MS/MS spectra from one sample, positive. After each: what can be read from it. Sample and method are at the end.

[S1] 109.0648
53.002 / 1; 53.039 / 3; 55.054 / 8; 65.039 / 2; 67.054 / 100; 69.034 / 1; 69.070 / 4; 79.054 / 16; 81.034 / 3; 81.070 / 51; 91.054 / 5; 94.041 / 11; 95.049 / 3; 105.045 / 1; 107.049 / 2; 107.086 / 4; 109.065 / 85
Fragments: 81.070 C6H9+, 79.054 C6H7+, 67.054 C5H7+, 55.054 C4H7+. The ion is C7H9O+. Estimated probability 1.00. RT 14.5 min.

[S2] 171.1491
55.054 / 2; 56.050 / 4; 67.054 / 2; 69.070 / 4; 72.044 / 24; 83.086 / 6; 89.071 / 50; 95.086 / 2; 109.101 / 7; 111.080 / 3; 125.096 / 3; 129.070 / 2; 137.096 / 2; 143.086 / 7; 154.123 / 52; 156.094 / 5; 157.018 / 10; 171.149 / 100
Main product ions: 154.123 C9H16NO+, 89.071 C3H9N2O+, 72.044 C3H6NO+. Likely formula C9H18N2O ([M+H]+, ion C9H19N2O+). Estimated probability 0.92. RT 14.5 min.

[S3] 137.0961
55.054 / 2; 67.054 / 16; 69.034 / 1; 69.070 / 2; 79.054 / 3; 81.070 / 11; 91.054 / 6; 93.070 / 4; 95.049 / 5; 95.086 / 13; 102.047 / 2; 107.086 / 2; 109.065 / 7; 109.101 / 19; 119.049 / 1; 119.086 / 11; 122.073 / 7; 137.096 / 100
Assigned ions: 109.101 C8H13+, 95.086 C7H11+, 67.054 C5H7+. The ion is C9H13O+. Estimated probability 1.00. RT 14.5 min.

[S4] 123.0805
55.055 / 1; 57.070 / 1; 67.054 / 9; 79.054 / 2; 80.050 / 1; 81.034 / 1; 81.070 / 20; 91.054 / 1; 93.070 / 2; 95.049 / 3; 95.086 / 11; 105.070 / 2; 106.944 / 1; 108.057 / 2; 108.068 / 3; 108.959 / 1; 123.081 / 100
Fragments: 95.086 C7H11+, 81.070 C6H9+, 67.054 C5H7+. The ion is C8H11O+. Class: Phenols. Estimated probability 1.00. RT 14.5 min.

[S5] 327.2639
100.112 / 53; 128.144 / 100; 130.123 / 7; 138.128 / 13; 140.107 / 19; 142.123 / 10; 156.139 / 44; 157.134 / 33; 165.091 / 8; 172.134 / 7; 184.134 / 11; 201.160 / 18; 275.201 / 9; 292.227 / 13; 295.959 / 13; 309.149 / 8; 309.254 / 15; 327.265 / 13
Likely formula C18H34N2O3 ([M+H]+, ion C18H35N2O3+). Estimated probability 0.74. RT 14.6 min.

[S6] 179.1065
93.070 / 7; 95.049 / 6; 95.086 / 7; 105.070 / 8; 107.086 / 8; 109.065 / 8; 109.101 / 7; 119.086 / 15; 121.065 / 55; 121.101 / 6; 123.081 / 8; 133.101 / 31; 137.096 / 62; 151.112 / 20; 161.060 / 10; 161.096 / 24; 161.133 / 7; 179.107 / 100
Assigned ions: 137.096 C9H13O+, 133.101 C10H13+, 121.065 C8H9O+. Likely formula C11H14O2 ([M+H]+, ion C11H15O2+). Class: Organooxygen compounds. Estimated probability 0.81. RT 14.6 min.
Ranked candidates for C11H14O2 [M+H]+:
  3-acetyl-2,4,4-trimethylcyclohexa-2,5-dien-1-one, CC(=O)C1=C(C)C(=O)C=CC1(C)C: 16%
  2,6-dimethyl-6-(2-oxopropyl)cyclohexa-2,4-dien-1-one, CC(=O)CC1(C)C=CC=C(C)C1=O: 10%
  5-acetyl-4,6,6-trimethylcyclohexa-2,4-dien-1-one, CC(=O)C1=C(C)C=CC(=O)C1(C)C: 7%
  none of these: 67%

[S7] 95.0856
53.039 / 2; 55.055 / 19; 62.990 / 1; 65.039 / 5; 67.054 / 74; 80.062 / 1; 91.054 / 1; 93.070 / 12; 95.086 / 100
The ion is C7H11+. Estimated probability 1.00. RT 14.6 min.

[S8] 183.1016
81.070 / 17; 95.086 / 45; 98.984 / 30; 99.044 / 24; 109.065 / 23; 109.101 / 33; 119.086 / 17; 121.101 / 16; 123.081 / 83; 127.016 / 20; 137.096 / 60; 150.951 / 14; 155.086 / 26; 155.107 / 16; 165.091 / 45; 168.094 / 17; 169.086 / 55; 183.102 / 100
Assigned ions: 169.086 C9H13O3+, 165.091 C10H13O2+, 137.096 C9H13O+, 123.081 C8H11O+. Likely formula C10H14O3 ([M+H]+, ion C10H15O3+). Estimated probability 0.80. RT 14.6 min.

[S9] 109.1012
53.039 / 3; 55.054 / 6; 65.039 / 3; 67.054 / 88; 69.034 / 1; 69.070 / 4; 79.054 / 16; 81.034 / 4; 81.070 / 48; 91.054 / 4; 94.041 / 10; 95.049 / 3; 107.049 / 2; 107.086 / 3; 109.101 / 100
Peaks explained: 81.070 C6H9+, 79.054 C6H7+, 67.054 C5H7+, 55.054 C4H7+. The ion is C8H13+. Estimated probability 1.00. RT 14.6 min.

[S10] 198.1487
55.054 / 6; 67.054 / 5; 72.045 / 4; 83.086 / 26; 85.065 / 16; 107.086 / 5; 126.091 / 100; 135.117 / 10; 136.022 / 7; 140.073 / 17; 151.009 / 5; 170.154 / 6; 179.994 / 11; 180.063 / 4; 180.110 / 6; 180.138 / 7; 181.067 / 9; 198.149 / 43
The ion is C11H20NO2+. Estimated probability 1.00. RT 14.7 min.

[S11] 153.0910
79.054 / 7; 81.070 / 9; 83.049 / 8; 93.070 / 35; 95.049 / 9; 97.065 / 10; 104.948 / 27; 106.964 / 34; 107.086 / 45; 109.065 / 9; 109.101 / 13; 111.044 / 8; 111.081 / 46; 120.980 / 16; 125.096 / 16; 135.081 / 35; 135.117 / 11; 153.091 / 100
The ion is C9H13O2+. Estimated probability 0.96. RT 14.7 min.

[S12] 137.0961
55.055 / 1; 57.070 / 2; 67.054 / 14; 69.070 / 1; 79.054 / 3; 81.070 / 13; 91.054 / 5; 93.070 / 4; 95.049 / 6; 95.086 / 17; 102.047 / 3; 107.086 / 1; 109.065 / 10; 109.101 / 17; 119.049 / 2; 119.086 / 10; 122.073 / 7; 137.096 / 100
The ion is C9H13O+. Estimated probability 1.00. RT 14.7 min.

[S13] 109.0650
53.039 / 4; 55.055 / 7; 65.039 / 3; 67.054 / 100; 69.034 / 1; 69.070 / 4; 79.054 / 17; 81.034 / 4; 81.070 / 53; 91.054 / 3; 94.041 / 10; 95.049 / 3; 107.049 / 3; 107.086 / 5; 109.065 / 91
The ion is C7H9O+. Estimated probability 1.00. RT 14.7 min.

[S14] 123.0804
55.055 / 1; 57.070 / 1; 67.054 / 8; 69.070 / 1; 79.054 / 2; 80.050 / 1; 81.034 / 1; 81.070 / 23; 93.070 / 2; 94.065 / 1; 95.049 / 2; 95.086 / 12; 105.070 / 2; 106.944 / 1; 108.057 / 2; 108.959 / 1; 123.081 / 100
The ion is C8H11O+. Class: Phenols. Estimated probability 1.00. RT 14.7 min.

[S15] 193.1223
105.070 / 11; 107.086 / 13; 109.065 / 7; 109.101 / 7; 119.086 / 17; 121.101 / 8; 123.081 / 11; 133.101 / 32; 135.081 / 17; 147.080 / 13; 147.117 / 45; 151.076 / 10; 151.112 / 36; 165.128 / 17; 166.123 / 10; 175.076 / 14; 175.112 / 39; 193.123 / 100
Main product ions: 175.112 C12H15O+, 147.117 C11H15+. The ion is C12H17O2+. Estimated probability 1.00. RT 14.8 min.

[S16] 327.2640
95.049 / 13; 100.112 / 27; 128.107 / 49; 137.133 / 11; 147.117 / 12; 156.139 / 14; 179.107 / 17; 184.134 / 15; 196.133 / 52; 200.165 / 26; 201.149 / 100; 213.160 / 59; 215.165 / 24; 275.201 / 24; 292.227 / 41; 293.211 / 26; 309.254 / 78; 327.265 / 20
Fragments: 309.254 C18H33N2O2+, 201.149 C11H21O3+. The ion is C18H35N2O3+. Estimated probability 0.99. RT 14.8 min.

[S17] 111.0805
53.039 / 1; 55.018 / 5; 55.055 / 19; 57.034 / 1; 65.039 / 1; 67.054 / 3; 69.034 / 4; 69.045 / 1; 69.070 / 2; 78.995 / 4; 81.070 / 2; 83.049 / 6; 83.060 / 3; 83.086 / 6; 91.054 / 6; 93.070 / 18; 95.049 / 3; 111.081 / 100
The ion is C7H11O+. Estimated probability 1.00. RT 14.8 min.

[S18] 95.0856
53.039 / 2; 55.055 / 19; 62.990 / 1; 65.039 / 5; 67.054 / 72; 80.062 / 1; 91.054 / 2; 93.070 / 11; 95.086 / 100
The ion is C7H11+. Estimated probability 1.00. RT 14.8 min.

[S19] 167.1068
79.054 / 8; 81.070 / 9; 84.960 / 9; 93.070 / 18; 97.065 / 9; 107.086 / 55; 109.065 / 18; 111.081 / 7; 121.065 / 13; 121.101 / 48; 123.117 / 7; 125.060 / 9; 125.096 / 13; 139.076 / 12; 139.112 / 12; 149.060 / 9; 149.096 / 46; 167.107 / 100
Fragment formulas: 121.101 C9H13+, 107.086 C8H11+. The ion is C10H15O2+. Estimated probability 1.00. RT 14.8 min.

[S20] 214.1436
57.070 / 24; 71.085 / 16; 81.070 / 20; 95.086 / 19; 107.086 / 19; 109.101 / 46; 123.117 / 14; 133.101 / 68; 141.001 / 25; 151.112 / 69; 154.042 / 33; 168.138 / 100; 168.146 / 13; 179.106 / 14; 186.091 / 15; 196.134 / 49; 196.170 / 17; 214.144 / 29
The ion is C11H20NO3+. Estimated probability 0.99. RT 14.8 min.

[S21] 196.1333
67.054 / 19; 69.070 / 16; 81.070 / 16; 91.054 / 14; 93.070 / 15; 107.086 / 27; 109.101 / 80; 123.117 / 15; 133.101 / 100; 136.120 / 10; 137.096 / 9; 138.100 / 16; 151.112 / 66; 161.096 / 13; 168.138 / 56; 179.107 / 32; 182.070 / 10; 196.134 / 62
No annotation. RT 14.8 min.

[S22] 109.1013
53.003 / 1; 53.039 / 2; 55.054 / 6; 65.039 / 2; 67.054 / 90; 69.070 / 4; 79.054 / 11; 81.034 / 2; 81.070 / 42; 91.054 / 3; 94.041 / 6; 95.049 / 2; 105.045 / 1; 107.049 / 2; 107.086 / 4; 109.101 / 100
The ion is C8H13+. Estimated probability 1.00. RT 14.8 min.

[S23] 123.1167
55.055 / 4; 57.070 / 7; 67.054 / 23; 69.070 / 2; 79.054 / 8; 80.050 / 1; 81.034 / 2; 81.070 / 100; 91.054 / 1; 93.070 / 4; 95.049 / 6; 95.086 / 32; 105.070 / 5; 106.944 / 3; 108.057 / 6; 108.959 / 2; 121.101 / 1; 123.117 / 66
The ion is C9H15+. Estimated probability 1.00. RT 14.9 min.

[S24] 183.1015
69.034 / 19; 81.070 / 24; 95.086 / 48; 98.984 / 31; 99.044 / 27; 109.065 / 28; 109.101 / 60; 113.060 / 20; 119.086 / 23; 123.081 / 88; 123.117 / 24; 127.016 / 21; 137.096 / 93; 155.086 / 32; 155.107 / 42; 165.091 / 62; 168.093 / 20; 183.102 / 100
Likely formula C10H14O3 ([M+H]+, ion C10H15O3+). Estimated probability 0.80. RT 14.9 min.

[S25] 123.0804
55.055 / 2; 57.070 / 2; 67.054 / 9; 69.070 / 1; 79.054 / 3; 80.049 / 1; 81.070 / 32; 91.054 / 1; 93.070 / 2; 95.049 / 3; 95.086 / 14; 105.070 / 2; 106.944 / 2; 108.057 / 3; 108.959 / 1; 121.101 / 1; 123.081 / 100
Assigned ions: 95.086 C7H11+, 81.070 C6H9+, 67.054 C5H7+. The ion is C8H11O+. Estimated probability 1.00. RT 14.9 min.

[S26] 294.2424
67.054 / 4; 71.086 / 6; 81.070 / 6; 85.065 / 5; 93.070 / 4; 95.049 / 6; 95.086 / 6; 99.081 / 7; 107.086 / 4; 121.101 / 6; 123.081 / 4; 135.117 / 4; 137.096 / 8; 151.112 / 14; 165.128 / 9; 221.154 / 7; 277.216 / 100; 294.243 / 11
Assigned ions: 277.216 C18H29O2+, 165.128 C11H17O+, 151.112 C10H15O+, 137.096 C9H13O+. The ion is C18H32NO2+. Estimated probability 1.00. RT 14.9 min.

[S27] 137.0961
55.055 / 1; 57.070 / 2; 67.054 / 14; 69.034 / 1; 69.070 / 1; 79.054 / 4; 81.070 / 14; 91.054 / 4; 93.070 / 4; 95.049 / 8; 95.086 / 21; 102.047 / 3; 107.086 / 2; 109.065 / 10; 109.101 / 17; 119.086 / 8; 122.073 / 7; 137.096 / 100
The ion is C9H13O+. Estimated probability 1.00. RT 14.9 min.

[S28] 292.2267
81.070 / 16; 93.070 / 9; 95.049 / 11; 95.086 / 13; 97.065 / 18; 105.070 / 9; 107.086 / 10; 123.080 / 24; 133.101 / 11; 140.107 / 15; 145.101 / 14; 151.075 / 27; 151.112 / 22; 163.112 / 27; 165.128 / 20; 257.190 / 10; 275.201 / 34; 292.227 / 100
The ion is C18H30NO2+. Estimated probability 0.97. RT 14.9 min.

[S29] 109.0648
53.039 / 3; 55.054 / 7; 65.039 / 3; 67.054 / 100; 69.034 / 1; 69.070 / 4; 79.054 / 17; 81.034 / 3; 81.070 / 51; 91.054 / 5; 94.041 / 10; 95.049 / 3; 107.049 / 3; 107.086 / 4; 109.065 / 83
The ion is C7H9O+. Estimated probability 1.00. RT 14.9 min.

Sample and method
Acquired on: Q Exactive HF
Study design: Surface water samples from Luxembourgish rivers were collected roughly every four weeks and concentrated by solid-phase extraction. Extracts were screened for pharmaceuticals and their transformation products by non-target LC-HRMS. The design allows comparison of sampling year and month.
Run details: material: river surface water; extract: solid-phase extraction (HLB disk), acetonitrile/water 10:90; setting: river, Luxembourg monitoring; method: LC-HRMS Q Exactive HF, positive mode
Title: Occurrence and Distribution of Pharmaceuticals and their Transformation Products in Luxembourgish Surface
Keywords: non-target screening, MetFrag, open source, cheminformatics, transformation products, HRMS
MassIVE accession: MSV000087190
